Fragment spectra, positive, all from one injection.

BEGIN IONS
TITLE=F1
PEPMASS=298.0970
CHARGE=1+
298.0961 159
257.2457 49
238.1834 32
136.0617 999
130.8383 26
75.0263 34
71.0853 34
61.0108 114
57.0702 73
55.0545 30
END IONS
Peaks explained: 136.0617 C5H6N5+, 61.0108 C2H5S+. 5'-methylthioadenosine, CSCC1OC(n2cnc3c(N)ncnc32)C(O)C1O; C11H15N5O3S, [M+H]+. No standard was run. Likely class: 5'-deoxyribonucleosides. tR 2.9 min.
Structure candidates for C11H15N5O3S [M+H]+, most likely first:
0.93 5'-methylthioadenosine, CSCC1OC(n2cnc3c(N)ncnc32)C(O)C1O
0.07 not listed

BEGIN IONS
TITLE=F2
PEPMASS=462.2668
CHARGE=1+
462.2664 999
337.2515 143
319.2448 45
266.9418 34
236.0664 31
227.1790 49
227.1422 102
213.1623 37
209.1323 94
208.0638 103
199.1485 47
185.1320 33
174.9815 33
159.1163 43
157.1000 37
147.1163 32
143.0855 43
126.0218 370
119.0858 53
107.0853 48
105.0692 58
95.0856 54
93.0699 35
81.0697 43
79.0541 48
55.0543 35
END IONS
Fragment formulas: 337.2515 C24H33O+, 227.1422 C16H19O+, 209.1323 C16H17+, 208.0638 C7H14NO4S+, 126.0218 C2H8NO3S+, 105.0692 C8H9+. Tentative composition C26H40NO4S+. tR 5.3 min.

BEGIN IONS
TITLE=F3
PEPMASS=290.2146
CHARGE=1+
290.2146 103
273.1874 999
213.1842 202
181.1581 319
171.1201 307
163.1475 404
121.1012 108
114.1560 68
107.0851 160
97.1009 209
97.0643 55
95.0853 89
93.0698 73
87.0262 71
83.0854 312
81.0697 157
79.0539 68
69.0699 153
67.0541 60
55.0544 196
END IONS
Fragment formulas: 273.1874 C15H29O2S+, 181.1581 C12H21O+, 163.1475 C12H19+, 83.0854 C6H11+. Tentative composition C15H32NO2S+. tR 6.2 min.

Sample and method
Sample origin: Mus musculus
Mass spectrometer: Q Exactive
Study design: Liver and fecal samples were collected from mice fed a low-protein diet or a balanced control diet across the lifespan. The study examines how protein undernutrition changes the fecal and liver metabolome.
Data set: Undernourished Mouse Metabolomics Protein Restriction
